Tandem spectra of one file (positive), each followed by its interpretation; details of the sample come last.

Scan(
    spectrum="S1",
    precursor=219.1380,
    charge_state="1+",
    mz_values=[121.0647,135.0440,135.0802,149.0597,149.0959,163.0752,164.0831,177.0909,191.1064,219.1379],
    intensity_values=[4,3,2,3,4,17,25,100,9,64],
    annotation=["C8H9O+ (C6H10O lost)","","","","","C10H11O2+ (C4H8 lost)","C10H12O2+•","C11H13O2+ (C3H6 lost)","C12H15O2+ (C2H4 lost)","C14H19O2+ (precursor)"]
)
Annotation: Ion formula C14H19O2+; adduct and structure open. RT = 5.2 min.
Ranked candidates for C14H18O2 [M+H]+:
0.06 2,2,7,7-tetramethyl-3,6-dihydrofuro[3,2-g][1]benzofuran, CC1(C)Cc2ccc3c(c2O1)OC(C)(C)C3
0.05 3,8-dimethyl-2,3,4,7,8,9-hexahydropyrano[2,3-g]chromene, CC1COc2cc3c(cc2C1)OCC(C)C3
0.04 2,2-dimethyl-7-(2-methylprop-2-enoxy)-3H-1-benzofuran, C=C(C)COc1cccc2c1OC(C)(C)C2
0.85 other

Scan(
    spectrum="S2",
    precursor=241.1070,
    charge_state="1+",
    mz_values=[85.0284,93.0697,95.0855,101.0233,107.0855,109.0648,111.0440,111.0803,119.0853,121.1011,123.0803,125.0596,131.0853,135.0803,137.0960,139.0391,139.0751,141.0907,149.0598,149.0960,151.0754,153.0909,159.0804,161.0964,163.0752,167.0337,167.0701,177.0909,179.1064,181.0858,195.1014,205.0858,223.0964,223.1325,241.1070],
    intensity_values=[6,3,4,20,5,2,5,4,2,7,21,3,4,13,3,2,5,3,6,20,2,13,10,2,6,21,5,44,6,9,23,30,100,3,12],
    annotation=["C4H5O2+","","","C4H5O3+","C8H11+","","C6H7O2+","C7H11O+","","C9H13+","C8H11O+","","C10H11+","C9H11O+","","","C8H11O2+","","C9H9O2+ (C3H8O3 lost)","C10H13O+ (C2H4O4 lost)","","C9H13O2+ (C3H4O3 lost)","C11H11O+ (CH6O4 lost)","","C10H11O2+ (C2H6O3 lost)","C8H7O4+ (C4H10O lost)","C9H11O3+ (C3H6O2 lost)","C11H13O2+ (CH2O2 + H2O lost)","C11H15O2+ (CH2O3 lost)","C10H13O3+ (C2H4O2 lost)","C11H15O3+ (CH2O2 lost)","C12H13O3+ (2 H2O lost)","C12H15O4+ (H2O lost)","","C12H17O5+ (precursor)"]
)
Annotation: C12H17O5+; most likely C12H16O5 as [M+H]+. No structure assigned. RT = 5.2 min

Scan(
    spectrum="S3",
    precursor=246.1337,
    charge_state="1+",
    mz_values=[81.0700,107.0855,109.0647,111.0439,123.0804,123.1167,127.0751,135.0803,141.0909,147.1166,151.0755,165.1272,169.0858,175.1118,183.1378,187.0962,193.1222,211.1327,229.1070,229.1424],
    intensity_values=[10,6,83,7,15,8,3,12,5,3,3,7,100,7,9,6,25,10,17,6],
    annotation=["C6H9+","C8H11+","C7H9O+","C6H7O2+","C8H11O+","C9H15+","","C9H11O+","C8H13O2+","","","","C9H13O3+ (C2H7NO2 lost)","","","C9H15O4+ (C2H5NO lost)","","","C11H17O5+ (NH3 lost)",""]
)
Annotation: C11H20NO5+; most likely C11H16O5 as [M+NH4]+. No structure assigned. RT = 5.2 min

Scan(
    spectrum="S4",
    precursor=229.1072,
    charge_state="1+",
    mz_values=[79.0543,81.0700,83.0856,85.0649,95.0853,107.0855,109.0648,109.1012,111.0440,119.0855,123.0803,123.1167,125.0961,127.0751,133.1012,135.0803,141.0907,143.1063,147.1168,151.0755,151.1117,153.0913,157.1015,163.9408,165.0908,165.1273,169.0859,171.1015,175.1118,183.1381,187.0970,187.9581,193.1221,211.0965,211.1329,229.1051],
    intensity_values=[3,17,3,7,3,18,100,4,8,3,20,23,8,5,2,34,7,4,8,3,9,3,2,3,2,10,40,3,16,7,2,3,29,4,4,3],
    annotation=["","C6H9+","","C5H9O+","","C8H11+","C7H9O+","C8H13+","C6H7O2+","","C8H11O+","C9H15+","C8H13O+","C7H11O2+","","C9H11O+ (C2H6O4 lost)","C8H13O2+ (C3H4O3 lost)","C8H15O2+ (C3H2O3 lost)","","","C10H15O+ (CH2O4 lost)","","","","","","C9H13O3+ (C2H4O2 lost)","","","","","","","","","C11H17O5+ (precursor)"]
)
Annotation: Ion formula C11H17O5+; adduct and structure open. Possibly an in-source product of S3. RT = 5.2 min

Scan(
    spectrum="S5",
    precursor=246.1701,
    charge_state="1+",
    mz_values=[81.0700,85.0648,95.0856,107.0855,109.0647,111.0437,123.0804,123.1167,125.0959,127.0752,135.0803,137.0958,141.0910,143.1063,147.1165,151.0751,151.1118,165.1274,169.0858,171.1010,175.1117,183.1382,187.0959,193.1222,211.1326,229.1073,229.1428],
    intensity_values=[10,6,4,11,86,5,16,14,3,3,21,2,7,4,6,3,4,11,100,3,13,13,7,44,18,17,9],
    annotation=["C6H9+","C5H9O+","","C8H11+","C7H9O+","C6H7O2+","C8H11O+","C9H15+","","","C9H11O+","","C8H13O2+","","C11H15+ (CH9NO4 lost)","","","C11H17O+ (CH7NO3 lost)","C9H13O3+ (C3H11NO lost)","","C12H15O+ (H9NO3 lost)","C11H19O2+ (CH5NO2 lost)","C9H15O4+ (C3H9N lost)","C12H17O2+ (2 H2O + NH3 lost)","C12H19O3+ (H2O + NH3 lost)","","C12H21O4+ (NH3 lost)"]
)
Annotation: Ion formula C12H24NO4+; adduct and structure open. RT = 5.2 min

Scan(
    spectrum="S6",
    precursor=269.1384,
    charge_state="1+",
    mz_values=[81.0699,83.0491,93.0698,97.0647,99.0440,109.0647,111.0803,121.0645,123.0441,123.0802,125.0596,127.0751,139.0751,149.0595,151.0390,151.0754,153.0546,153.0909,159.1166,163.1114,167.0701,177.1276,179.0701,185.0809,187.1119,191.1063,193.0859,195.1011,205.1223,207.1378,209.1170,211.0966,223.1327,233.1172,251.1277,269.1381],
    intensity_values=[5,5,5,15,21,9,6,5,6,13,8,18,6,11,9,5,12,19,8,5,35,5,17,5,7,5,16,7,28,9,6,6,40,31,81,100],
    annotation=["C6H9+","C5H7O+","C7H9+","C6H9O+","C5H7O2+","C7H9O+","C7H11O+","C8H9O+","C7H7O2+","C8H11O+","C7H9O2+","C7H11O2+","C8H11O2+","C9H9O2+","C8H7O3+","C9H11O2+","C8H9O3+","C9H13O2+","C12H15+","C11H15O+","C9H11O3+","C12H17O+ (C2H4O4 lost)","C10H11O3+ (C4H10O2 lost)","C9H13O4+ (C5H8O lost)","C13H15O+ (CH6O4 lost)","C12H15O2+ (C2H6O3 lost)","C11H13O3+ (C3H8O2 lost)","C11H15O3+ (C3H6O2 lost)","C13H17O2+ (CH2O2 + H2O lost)","C13H19O2+ (CH2O3 lost)","C12H17O3+ (C2H4O2 lost)","C11H15O4+ (C3H6O lost)","C13H19O3+ (CH2O2 lost)","C14H17O3+ (2 H2O lost)","C14H19O4+ (H2O lost)","C14H21O5+ (precursor)"]
)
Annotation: Ion formula C14H21O5+; adduct and structure open. RT = 5.3 min

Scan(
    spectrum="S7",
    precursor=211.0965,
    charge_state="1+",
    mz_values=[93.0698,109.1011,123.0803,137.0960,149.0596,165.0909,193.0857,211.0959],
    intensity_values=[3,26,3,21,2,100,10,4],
    annotation=["","C8H13+","","C9H13O+ (C2H2O3 lost)","","C10H13O2+ (CH2O2 lost)","C11H13O3+ (H2O lost)","C11H15O4+ (precursor)"]
)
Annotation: Ion formula C11H15O4+; adduct and structure open. RT = 5.3 min

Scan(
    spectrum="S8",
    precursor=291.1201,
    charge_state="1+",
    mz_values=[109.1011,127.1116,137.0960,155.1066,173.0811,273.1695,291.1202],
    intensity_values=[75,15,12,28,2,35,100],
    annotation=["C8H13+","C8H15O+","C9H13O+","C9H15O2+","","","C14H20NaO5+ (precursor)"]
)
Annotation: C14H20NaO5+; most likely C14H20O5 as [M+Na]+. No structure assigned. This ion alone may not settle the call. RT = 5.3 min

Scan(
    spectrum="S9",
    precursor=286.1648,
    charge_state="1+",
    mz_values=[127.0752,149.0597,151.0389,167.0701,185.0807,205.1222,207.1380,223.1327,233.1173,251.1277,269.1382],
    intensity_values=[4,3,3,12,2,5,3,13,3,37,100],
    annotation=["C7H11O2+","","","C9H11O3+","","C13H17O2+ (CH7NO3 lost)","","C13H19O3+ (CH5NO2 lost)","","C14H19O4+ (H2O + NH3 lost)","C14H21O5+ (NH3 lost)"]
)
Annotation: C14H24NO5+; most likely C14H20O5 as [M+NH4]+. No structure assigned. RT = 5.3 min

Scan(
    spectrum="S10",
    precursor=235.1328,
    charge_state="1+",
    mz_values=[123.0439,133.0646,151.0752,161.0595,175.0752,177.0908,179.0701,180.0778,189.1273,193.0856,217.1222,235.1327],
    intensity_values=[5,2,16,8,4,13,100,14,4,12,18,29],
    annotation=["C7H7O2+","","C9H11O2+ (C5H8O lost)","C10H9O2+ (C4H10O lost)","C11H11O2+ (C3H8O lost)","C11H13O2+ (C3H6O lost)","C10H11O3+ (C4H8 lost)","C10H12O3+•","","C11H13O3+ (C3H6 lost)","C14H17O2+ (H2O lost)","C14H19O3+ (precursor)"]
)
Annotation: Ion formula C14H19O3+; adduct and structure open. RT = 5.3 min

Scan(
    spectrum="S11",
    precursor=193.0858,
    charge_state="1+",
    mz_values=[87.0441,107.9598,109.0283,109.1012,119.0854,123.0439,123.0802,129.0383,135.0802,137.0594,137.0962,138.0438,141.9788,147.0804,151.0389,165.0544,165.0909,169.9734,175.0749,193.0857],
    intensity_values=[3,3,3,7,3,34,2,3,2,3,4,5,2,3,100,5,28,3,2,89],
    annotation=["","","","C8H13+ (C3O3 lost)","","C7H7O2+ (C4H6O lost)","","","","","C9H13O+ (C2O2 lost)","","","","C8H7O3+ (C3H6 lost)","C9H9O3+ (C2H4 lost)","C10H13O2+ (CO lost)","","","C11H13O3+ (precursor)"]
)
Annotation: Ion formula C11H13O3+; adduct and structure open. RT = 5.4 min

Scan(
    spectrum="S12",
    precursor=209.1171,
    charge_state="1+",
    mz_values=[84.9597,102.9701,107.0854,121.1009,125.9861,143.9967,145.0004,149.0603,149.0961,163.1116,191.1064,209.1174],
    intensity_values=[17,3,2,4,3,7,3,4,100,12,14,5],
    annotation=["","","","","","","","","C10H13O+ (C2H4O2 lost)","C11H15O+ (CH2O2 lost)","C12H15O2+ (H2O lost)","C12H17O3+ (precursor)"]
)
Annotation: Ion formula C12H17O3+; adduct and structure open. RT = 5.4 min

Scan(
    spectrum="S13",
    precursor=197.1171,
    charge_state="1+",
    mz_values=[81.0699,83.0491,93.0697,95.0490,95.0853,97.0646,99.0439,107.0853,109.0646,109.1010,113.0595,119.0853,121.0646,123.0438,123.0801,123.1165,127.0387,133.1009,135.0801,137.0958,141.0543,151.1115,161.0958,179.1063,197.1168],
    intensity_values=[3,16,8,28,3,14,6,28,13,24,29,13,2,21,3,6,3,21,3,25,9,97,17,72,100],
    annotation=["","C5H7O+","C7H9+","C6H7O+","","C6H9O+","C5H7O2+ (C6H10O lost)","C8H11+ (C3H6O3 lost)","C7H9O+ (C4H8O2 lost)","C8H13+ (C3H4O3 lost)","C6H9O2+ (C5H8O lost)","C9H11+ (C2H6O3 lost)","","C7H7O2+ (C4H10O lost)","","C9H15+ (C2H2O3 lost)","","C10H13+ (CH2O2 + H2O lost)","","C9H13O+ (C2H4O2 lost)","C7H9O3+ (C4H8 lost)","C10H15O+ (CH2O2 lost)","C11H13O+ (2 H2O lost)","C11H15O2+ (H2O lost)","C11H17O3+ (precursor)"]
)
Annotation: Ion formula C11H17O3+; adduct and structure open. RT = 5.4 min.
Ranked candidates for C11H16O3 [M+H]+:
0.36 Loliolide, CC1(C)CC(O)CC2(C)OC(=O)C=C12
0.64 other

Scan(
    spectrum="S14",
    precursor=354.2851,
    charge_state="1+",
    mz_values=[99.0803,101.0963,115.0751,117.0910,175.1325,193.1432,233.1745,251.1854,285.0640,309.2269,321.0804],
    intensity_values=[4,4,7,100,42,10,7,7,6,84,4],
    annotation=["","C6H13O+","C6H11O2+","C6H13O2+","C9H19O3+","C9H21O4+","","C12H27O5+","","C15H33O6+ (C2H7N lost)",""]
)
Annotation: C17H40NO6+; most likely C17H36O6 as [M+NH4]+. No structure assigned. RT = 5.4 min.
Ranked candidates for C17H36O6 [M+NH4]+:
0.43 CCOCC(C)OCC(C)OCC(C)OCC(C)OCC(C)O
0.11 CCOC(C)COC(C)COC(C)COC(C)COC(C)CO
0.03 CCOCCCOCCCOCCCOCCCOCCCO (in silico)
0.43 other

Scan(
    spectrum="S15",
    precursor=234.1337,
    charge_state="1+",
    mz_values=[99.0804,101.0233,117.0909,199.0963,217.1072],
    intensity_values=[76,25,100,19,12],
    annotation=["C6H11O+","C4H5O3+","C6H13O2+","C10H15O4+ (H2O + NH3 lost)","C10H17O5+ (NH3 lost)"]
)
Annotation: C10H20NO5+; most likely C10H16O5 as [M+NH4]+. No structure assigned. RT = 5.5 min

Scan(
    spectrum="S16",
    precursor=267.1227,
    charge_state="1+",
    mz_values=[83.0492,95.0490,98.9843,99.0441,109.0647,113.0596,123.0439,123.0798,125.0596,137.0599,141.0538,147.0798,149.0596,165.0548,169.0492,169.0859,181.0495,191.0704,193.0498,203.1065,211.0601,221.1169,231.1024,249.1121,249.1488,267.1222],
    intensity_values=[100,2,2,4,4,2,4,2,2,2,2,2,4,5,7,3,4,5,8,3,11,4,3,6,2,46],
    annotation=["C5H7O+","","","","C7H9O+","","C7H7O2+","","","","","","C9H9O2+","C9H9O3+","C8H9O4+ (C6H10O lost)","","","C11H11O3+ (C3H8O2 lost)","C10H9O4+ (C4H10O lost)","","C10H11O5+ (C4H8 lost)","C13H17O3+ (CH2O2 lost)","","C14H17O4+ (H2O lost)","","C14H19O5+ (precursor)"]
)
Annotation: Ion formula C14H19O5+; adduct and structure open. RT = 5.5 min

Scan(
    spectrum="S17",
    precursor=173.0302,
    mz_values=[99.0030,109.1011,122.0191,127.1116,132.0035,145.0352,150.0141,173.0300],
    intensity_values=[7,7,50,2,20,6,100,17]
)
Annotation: Not annotated. RT = 5.5 min

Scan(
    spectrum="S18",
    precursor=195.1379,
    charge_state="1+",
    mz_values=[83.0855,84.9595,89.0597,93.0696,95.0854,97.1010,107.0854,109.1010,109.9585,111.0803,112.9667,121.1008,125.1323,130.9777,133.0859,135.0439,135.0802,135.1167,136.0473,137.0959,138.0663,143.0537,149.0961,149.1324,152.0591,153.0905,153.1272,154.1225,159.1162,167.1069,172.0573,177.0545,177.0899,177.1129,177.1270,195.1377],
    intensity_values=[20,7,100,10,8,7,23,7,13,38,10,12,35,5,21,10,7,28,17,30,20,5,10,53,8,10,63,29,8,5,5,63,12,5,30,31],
    annotation=["C6H11+","","","C7H9+","C7H11+","C7H13+ (C5H6O2 lost)","C8H11+ (C4H8O2 lost)","C8H13+ (C4H6O2 lost)","","C7H11O+ (C5H8O lost)","","C9H13+ (C3H6O2 lost)","C9H17+ (C3H2O2 lost)","","","","C9H11O+ (C3H8O lost)","C10H15+ (C2H4O2 lost)","","C9H13O+ (C3H6O lost)","","","C10H13O+ (C2H6O lost)","C11H17+ (CH2O2 lost)","","C9H13O2+ (C3H6 lost)","C10H17O+ (C2H2O lost)","","C12H15+ (2 H2O lost)","C10H15O2+ (C2H4 lost)","","","","","C12H17O+ (H2O lost)","C12H19O2+ (precursor)"]
)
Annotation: Ion formula C12H19O2+; adduct and structure open. RT = 5.6 min

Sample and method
Acquired on: Q Exactive
Study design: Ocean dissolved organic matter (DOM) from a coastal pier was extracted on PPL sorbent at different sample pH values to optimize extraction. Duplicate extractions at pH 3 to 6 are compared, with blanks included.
Run type: blank
Study: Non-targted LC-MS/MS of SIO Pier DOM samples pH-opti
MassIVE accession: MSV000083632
